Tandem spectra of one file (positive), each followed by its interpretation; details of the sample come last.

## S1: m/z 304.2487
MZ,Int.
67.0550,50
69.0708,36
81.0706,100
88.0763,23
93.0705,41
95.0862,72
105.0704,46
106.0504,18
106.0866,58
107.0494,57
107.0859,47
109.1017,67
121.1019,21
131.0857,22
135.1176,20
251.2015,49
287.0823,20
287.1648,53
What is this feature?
Composition C16H34NO4+; not identified further. Elutes at 800 s.
Assigned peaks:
67.0550 = C5H7+
69.0708 = C5H9+
81.0706 = C6H9+
88.0763 = C4H10NO+
93.0705 = C7H9+
95.0862 = C7H11+
105.0704 = C8H9+
106.0504 = C3H8NO3+
106.0866 = C4H12NO2+
107.0494 = C7H7O+
107.0859 = C8H11+
109.1017 = C8H13+
121.1019 = C9H13+
131.0857 = C10H11+
135.1176 = C10H15+
251.2015 = C16H27O2+

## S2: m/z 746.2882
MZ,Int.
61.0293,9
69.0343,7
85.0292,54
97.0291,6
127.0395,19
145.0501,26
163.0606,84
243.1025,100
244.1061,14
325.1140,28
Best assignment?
Ion C33H48NO18+, likely [M+NH4]+ of C33H44O18; structure open. Likely class: Stilbenes. Elutes at 800 s.
Assigned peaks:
61.0293 = C2H5O2+
69.0343 = C4H5O+
85.0292 = C4H5O2+
97.0291 = C5H5O2+
127.0395 = C6H7O3+
145.0501 = C6H9O4+
163.0606 = C6H11O5+
243.1025 = C15H15O3+
325.1140 = C12H21O10+

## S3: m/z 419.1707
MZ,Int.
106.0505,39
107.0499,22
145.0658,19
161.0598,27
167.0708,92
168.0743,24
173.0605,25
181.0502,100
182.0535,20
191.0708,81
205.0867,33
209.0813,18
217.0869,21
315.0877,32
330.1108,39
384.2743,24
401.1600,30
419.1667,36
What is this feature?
[M+H]+ of C22H26O8: syringaresinol, COc1cc(C2OCC3C(c4cc(OC)c(O)c(OC)c4)OCC23)cc(OC)c1O, or an isomer much like it. Elutes at 802 s.
Candidates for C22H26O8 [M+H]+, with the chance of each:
syringaresinol, COc1cc(C2OCC3C(c4cc(OC)c(O)c(OC)c4)OCC23)cc(OC)c1O 0.25
something else 0.75
Assigned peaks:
107.0499 = C7H7O+
145.0658 = C10H9O+
161.0598 = C10H9O2+
167.0708 = C9H11O3+
173.0605 = C11H9O2+
181.0502 = C9H9O4+
191.0708 = C11H11O3+
205.0867 = C12H13O3+
209.0813 = C11H13O4+
217.0869 = C13H13O3+
315.0877 = C17H15O6+
330.1108 = C18H18O6+•

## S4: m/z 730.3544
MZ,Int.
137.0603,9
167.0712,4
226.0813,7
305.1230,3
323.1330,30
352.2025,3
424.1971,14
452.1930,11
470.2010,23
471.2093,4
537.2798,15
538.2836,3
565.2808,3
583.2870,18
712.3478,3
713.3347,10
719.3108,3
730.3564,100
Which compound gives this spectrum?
Best formula C39H45F2N7O5 as [M+H]+; not identified further. Elutes at 803 s.
Assigned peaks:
137.0603 = C8H9O2+
167.0712 = C9H11O3+
305.1230 = C15H15F2N4O+
424.1971 = C23H24F2N5O+
470.2010 = C27H25FN5O2+
712.3478 = C39H44F2N7O4+
730.3564 = C39H46F2N7O5+ precursor

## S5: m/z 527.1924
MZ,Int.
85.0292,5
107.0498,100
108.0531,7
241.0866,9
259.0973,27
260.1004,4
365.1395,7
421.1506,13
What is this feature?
Ion C28H31O10+, likely [M+H]+ of C28H30O10; structure open. Elutes at 805 s.
Assigned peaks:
85.0292 = C4H5O2+
107.0498 = C7H7O+
241.0866 = C15H13O3+
259.0973 = C15H15O4+
365.1395 = C22H21O5+
421.1506 = C21H25O9+

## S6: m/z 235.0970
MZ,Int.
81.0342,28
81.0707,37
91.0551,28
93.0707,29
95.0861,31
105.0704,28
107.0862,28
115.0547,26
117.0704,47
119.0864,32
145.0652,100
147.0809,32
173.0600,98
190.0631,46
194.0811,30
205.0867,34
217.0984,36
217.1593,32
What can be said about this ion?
Composition C13H15O4+; not identified further. Elutes at 806 s.
Assigned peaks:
81.0342 = C5H5O+
81.0707 = C6H9+
91.0551 = C7H7+
93.0707 = C7H9+
95.0861 = C7H11+
105.0704 = C8H9+
107.0862 = C8H11+
115.0547 = C9H7+
117.0704 = C9H9+
119.0864 = C9H11+
145.0652 = C10H9O+
147.0809 = C10H11O+
173.0600 = C11H9O2+
190.0631 = C11H10O3+•
205.0867 = C12H13O3+

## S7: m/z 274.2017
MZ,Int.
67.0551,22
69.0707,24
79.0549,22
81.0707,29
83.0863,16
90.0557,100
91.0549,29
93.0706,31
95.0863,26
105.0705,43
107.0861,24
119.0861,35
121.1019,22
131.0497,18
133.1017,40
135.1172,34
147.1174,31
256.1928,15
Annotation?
Composition C14H28NO4+; not identified further. Elutes at 809 s.
Assigned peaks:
67.0551 = C5H7+
69.0707 = C5H9+
79.0549 = C6H7+
81.0707 = C6H9+
83.0863 = C6H11+
90.0557 = C3H8NO2+
91.0549 = C7H7+
93.0706 = C7H9+
95.0863 = C7H11+
105.0705 = C8H9+
107.0861 = C8H11+
119.0861 = C9H11+
121.1019 = C9H13+
131.0497 = C9H7O+
133.1017 = C10H13+
135.1172 = C10H15+
147.1174 = C11H15+
256.1928 = C14H26NO3+

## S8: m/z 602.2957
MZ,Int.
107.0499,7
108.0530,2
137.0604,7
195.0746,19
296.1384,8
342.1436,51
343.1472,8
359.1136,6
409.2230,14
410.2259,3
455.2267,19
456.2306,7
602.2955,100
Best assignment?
Ion C31H41N5NaO6+, likely [M+Na]+ of C31H41N5O6; structure open. Likely class: Polypeptides. Elutes at 811 s.
Assigned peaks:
107.0499 = C7H7O+
137.0604 = C8H9O2+
195.0746 = C7H12N2NaO3+
296.1384 = C15H19N3NaO2+
359.1136 = C18H16N4NaO3+
409.2230 = C21H30N4NaO3+
602.2955 = C31H41N5NaO6+ precursor

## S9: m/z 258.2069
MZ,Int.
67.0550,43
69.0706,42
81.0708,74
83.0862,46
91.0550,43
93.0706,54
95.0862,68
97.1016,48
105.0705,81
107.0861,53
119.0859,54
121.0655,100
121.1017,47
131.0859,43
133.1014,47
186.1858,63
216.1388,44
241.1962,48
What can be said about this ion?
Composition C14H28NO3+; not identified further. Elutes at 811 s.
Assigned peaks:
67.0550 = C5H7+
69.0706 = C5H9+
81.0708 = C6H9+
83.0862 = C6H11+
91.0550 = C7H7+
93.0706 = C7H9+
95.0862 = C7H11+
97.1016 = C7H13+
105.0705 = C8H9+
107.0861 = C8H11+
119.0859 = C9H11+
121.0655 = C8H9O+
121.1017 = C9H13+
131.0859 = C10H11+
133.1014 = C10H13+
186.1858 = C11H24NO+

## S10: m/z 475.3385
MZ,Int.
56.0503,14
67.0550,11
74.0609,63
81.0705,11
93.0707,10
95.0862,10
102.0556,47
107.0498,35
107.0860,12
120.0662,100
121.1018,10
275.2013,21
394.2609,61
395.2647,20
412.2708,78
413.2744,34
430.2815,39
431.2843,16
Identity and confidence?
Ion C24H47N2O7+, likely [M+NH4]+ of C24H43NO7; structure open. Elutes at 811 s.
Assigned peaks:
56.0503 = C3H6N+
67.0550 = C5H7+
74.0609 = C3H8NO+
81.0705 = C6H9+
93.0707 = C7H9+
95.0862 = C7H11+
102.0556 = C4H8NO2+
107.0498 = C7H7O+
107.0860 = C8H11+
120.0662 = C4H10NO3+
121.1018 = C9H13+
394.2609 = C22H36NO5+
412.2708 = C22H38NO6+
430.2815 = C22H40NO7+

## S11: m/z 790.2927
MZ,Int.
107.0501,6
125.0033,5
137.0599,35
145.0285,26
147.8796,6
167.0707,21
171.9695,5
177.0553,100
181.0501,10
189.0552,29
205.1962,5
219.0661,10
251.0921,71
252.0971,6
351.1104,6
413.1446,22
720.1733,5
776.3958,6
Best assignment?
Composition C38H48NO17+; not identified further. Elutes at 812 s.
Assigned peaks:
107.0501 = C7H7O+
137.0599 = C8H9O2+
145.0285 = C9H5O2+
167.0707 = C9H11O3+
177.0553 = C10H9O3+
181.0501 = C9H9O4+
189.0552 = C11H9O3+
205.1962 = C15H25+
219.0661 = C12H11O4+
251.0921 = C13H15O5+
351.1104 = C17H19O8+
413.1446 = C29H19NO2+•

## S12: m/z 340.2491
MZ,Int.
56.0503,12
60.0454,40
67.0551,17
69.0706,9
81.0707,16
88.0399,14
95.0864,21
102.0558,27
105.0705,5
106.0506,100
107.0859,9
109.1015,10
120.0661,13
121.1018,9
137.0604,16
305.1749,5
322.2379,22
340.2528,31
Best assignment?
Ion C19H34NO4+, likely [M+H]+ of C19H33NO4; structure open. Likely class: Carboxylic acids and derivatives. Elutes at 812 s.
Assigned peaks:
56.0503 = C3H6N+
60.0454 = C2H6NO+
67.0551 = C5H7+
69.0706 = C5H9+
81.0707 = C6H9+
88.0399 = C3H6NO2+
95.0864 = C7H11+
102.0558 = C4H8NO2+
105.0705 = C8H9+
106.0506 = C3H8NO3+
107.0859 = C8H11+
109.1015 = C8H13+
120.0661 = C4H10NO3+
121.1018 = C9H13+
137.0604 = C8H9O2+
340.2528 = C19H34NO4+ precursor

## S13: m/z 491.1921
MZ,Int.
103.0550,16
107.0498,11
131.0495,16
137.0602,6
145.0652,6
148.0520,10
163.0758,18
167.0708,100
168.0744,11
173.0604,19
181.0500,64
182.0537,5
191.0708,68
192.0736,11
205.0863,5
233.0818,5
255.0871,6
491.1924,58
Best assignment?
Composition C25H31O10+; not identified further. Elutes at 815 s.
Assigned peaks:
103.0550 = C8H7+
107.0498 = C7H7O+
131.0495 = C9H7O+
137.0602 = C8H9O2+
145.0652 = C10H9O+
163.0758 = C10H11O2+
167.0708 = C9H11O3+
173.0604 = C11H9O2+
181.0500 = C9H9O4+
191.0708 = C11H11O3+
205.0863 = C12H13O3+
233.0818 = C13H13O4+
255.0871 = C12H15O6+
491.1924 = C25H31O10+ precursor

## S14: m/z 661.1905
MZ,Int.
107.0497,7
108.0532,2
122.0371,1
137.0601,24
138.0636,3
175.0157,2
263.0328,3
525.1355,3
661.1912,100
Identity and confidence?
Unknown. Elutes at 817 s.

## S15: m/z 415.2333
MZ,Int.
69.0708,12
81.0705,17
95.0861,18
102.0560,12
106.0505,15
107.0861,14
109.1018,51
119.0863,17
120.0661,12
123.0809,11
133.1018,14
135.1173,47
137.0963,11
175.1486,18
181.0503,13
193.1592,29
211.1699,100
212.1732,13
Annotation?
Ion C21H35O8+, likely [M+H]+ of C21H34O8; structure open. Elutes at 818 s.
Assigned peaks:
69.0708 = C5H9+
81.0705 = C6H9+
95.0861 = C7H11+
107.0861 = C8H11+
109.1018 = C8H13+
119.0863 = C9H11+
123.0809 = C8H11O+
133.1018 = C10H13+
135.1173 = C10H15+
137.0963 = C9H13O+
175.1486 = C13H19+
181.0503 = C9H9O4+
193.1592 = C13H21O+
211.1699 = C13H23O2+

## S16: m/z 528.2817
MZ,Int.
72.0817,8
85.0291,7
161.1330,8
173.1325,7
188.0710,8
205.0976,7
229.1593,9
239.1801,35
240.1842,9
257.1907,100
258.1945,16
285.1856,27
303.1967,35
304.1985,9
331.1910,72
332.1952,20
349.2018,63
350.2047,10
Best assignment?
Ion C26H42NO10+, likely [M+NH4]+ of C26H38O10; structure open. Elutes at 822 s.
Assigned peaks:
85.0291 = C4H5O2+
161.1330 = C12H17+
173.1325 = C13H17+
188.0710 = C11H10NO2+
229.1593 = C16H21O+
239.1801 = C18H23+
257.1907 = C18H25O+
285.1856 = C19H25O2+
303.1967 = C19H27O3+

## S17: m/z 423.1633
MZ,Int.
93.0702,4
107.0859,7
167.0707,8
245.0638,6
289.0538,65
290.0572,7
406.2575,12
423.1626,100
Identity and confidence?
Ion C19H28NaO9+, likely [M+Na]+ of C19H28O9; structure open. Likely class: Prenol lipids. Elutes at 828 s.
Assigned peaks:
93.0702 = C7H9+
107.0859 = C8H11+
167.0707 = C9H11O3+
245.0638 = C8H14NaO7+
289.0538 = C9H14NaO9+
423.1626 = C19H28NaO9+ precursor

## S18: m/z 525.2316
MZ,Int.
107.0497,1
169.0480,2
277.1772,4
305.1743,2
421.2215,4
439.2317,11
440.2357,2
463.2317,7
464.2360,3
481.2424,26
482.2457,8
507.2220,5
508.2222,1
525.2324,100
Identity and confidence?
Ion C24H38NaO11+, likely [M+Na]+ of C24H38O11; structure open. Likely class: Prenol lipids. Elutes at 833 s.
Assigned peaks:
107.0497 = C7H7O+
169.0480 = C6H10NaO4+
305.1743 = C16H26NaO4+
421.2215 = C21H34NaO7+
439.2317 = C21H36NaO8+
463.2317 = C23H36NaO8+
481.2424 = C23H38NaO9+
507.2220 = C24H36NaO10+
525.2324 = C24H38NaO11+ precursor

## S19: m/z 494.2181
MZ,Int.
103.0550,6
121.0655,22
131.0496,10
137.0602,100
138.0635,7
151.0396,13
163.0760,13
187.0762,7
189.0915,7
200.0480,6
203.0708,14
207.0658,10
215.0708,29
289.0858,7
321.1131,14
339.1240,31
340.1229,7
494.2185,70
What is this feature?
Composition C28H32NO7+; not identified further. Elutes at 834 s.
Assigned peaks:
103.0550 = C8H7+
121.0655 = C8H9O+
131.0496 = C9H7O+
137.0602 = C8H9O2+
151.0396 = C8H7O3+
163.0760 = C10H11O2+
187.0762 = C12H11O2+
189.0915 = C12H13O2+
203.0708 = C12H11O3+
207.0658 = C11H11O4+
215.0708 = C13H11O3+
321.1131 = C20H17O4+
339.1240 = C20H19O5+
494.2185 = C28H32NO7+ precursor

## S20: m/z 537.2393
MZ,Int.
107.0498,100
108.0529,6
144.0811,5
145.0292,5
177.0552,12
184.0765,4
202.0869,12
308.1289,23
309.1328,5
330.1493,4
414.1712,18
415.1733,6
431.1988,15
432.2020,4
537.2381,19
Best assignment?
Ion C33H33N2O5+, likely [M+H]+ of C33H32N2O5; structure open. Elutes at 834 s.
Assigned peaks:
107.0498 = C7H7O+
144.0811 = C10H10N+
145.0292 = C9H5O2+
177.0552 = C10H9O3+
184.0765 = C12H10NO+
202.0869 = C12H12NO2+
414.1712 = C26H24NO4+
431.1988 = C26H27N2O4+
537.2381 = C33H33N2O5+ precursor

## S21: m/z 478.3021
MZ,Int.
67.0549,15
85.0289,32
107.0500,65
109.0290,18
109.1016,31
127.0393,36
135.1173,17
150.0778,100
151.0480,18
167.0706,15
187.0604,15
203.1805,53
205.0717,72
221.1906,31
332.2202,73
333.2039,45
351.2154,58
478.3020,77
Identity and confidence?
Composition C23H44NO9+; not identified further. Elutes at 834 s.
Assigned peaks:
67.0549 = C5H7+
85.0289 = C4H5O2+
107.0500 = C7H7O+
109.0290 = C6H5O2+
109.1016 = C8H13+
127.0393 = C6H7O3+
135.1173 = C10H15+
150.0778 = C5H12NO4+
167.0706 = C9H11O3+
187.0604 = C8H11O5+
203.1805 = C15H23+
205.0717 = C8H13O6+
221.1906 = C15H25O+
478.3020 = C23H44NO9+ precursor

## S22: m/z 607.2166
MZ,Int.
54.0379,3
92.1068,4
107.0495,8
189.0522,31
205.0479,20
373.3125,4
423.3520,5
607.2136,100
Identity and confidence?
Unknown. Elutes at 836 s.

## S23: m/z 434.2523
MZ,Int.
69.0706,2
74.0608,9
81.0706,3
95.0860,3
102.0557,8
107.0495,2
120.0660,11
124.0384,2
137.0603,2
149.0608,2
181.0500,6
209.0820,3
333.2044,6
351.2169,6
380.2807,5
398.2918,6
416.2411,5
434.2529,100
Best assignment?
Ion C22H37NNaO6+, likely [M+Na]+ of C22H37NO6; structure open. Elutes at 838 s.
Assigned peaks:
69.0706 = C5H9+
74.0608 = C3H8NO+
81.0706 = C6H9+
95.0860 = C7H11+
102.0557 = C4H8NO2+
107.0495 = C7H7O+
120.0660 = C4H10NO3+
124.0384 = C4H7NNaO2+
137.0603 = C8H9O2+
149.0608 = C9H9O2+
181.0500 = C9H9O4+
209.0820 = C11H13O4+
351.2169 = C18H32NaO5+
434.2529 = C22H37NNaO6+ precursor

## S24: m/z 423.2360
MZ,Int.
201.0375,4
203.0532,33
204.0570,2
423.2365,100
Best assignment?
Ion C21H36NaO7+, likely [M+Na]+ of C21H36O7; structure open. Elutes at 840 s.
Candidates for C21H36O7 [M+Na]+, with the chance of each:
C=CC(C)(CCC=C(C)C(O)CC=C(C)C)OC1OC(CO)C(O)C(O)C1O 0.10
something else 0.90
Assigned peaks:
201.0375 = C6H10NaO6+
203.0532 = C6H12NaO6+
423.2365 = C21H36NaO7+ precursor

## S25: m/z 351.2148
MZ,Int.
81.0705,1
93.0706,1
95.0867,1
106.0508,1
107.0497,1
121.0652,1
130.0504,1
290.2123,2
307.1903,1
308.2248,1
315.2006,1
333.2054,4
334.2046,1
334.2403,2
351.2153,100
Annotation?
Composition C18H32NaO5+; not identified further. This ion alone may not settle the call. Elutes at 841 s.
Assigned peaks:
81.0705 = C6H9+
93.0706 = C7H9+
95.0867 = C7H11+
107.0497 = C7H7O+
121.0652 = C8H9O+
307.1903 = C16H28NaO4+
333.2054 = C18H30NaO4+
351.2153 = C18H32NaO5+ precursor

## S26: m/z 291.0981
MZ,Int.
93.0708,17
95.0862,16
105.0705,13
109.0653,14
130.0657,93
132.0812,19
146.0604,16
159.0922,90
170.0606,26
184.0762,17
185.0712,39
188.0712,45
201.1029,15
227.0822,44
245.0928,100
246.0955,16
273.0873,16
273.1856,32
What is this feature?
Composition C14H15N2O5+; not identified further. Likely class: Carboxylic acids and derivatives. Elutes at 844 s.
Assigned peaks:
93.0708 = C7H9+
95.0862 = C7H11+
105.0705 = C8H9+
109.0653 = C7H9O+
130.0657 = C9H8N+
132.0812 = C9H10N+
146.0604 = C9H8NO+
159.0922 = C10H11N2+
170.0606 = C11H8NO+
184.0762 = C12H10NO+
185.0712 = C11H9N2O+
188.0712 = C11H10NO2+
201.1029 = C12H13N2O+
227.0822 = C13H11N2O2+
245.0928 = C13H13N2O3+

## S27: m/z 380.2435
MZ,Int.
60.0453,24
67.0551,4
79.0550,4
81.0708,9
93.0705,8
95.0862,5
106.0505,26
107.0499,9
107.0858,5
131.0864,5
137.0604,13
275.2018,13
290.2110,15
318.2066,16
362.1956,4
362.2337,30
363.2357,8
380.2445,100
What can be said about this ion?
Composition C21H34NO5+; not identified further. Elutes at 845 s.
Assigned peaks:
60.0453 = C2H6NO+
67.0551 = C5H7+
79.0550 = C6H7+
81.0708 = C6H9+
93.0705 = C7H9+
95.0862 = C7H11+
106.0505 = C3H8NO3+
107.0499 = C7H7O+
107.0858 = C8H11+
131.0864 = C10H11+
137.0604 = C8H9O2+
275.2018 = C18H27O2+
362.2337 = C21H32NO4+
380.2445 = C21H34NO5+ precursor

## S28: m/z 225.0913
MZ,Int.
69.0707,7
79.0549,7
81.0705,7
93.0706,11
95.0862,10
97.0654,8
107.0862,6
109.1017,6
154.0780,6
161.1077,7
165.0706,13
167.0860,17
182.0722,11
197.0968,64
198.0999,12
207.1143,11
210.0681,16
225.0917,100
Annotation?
Composition C15H13O2+; not identified further. Elutes at 850 s.
Assigned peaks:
79.0549 = C6H7+
93.0706 = C7H9+
165.0706 = C13H9+
167.0860 = C13H11+
197.0968 = C14H13O+
210.0681 = C14H10O2+•
225.0917 = C15H13O2+ precursor

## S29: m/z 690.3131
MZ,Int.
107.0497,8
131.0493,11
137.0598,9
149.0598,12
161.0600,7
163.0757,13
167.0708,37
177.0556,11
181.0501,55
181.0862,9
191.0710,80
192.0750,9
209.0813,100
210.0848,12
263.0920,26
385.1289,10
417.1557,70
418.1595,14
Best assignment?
Ion C35H48NO13+, likely [M+NH4]+ of C35H44O13; structure open. Elutes at 853 s.
Assigned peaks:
107.0497 = C7H7O+
131.0493 = C9H7O+
137.0598 = C8H9O2+
149.0598 = C9H9O2+
161.0600 = C10H9O2+
163.0757 = C10H11O2+
167.0708 = C9H11O3+
177.0556 = C10H9O3+
181.0501 = C9H9O4+
181.0862 = C10H13O3+
191.0710 = C11H11O3+
209.0813 = C11H13O4+
263.0920 = C14H15O5+
417.1557 = C22H25O8+

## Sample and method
Organism or sample type: Cyrtopodium glutiniferum
Instrument: Q Exactive Plus
Study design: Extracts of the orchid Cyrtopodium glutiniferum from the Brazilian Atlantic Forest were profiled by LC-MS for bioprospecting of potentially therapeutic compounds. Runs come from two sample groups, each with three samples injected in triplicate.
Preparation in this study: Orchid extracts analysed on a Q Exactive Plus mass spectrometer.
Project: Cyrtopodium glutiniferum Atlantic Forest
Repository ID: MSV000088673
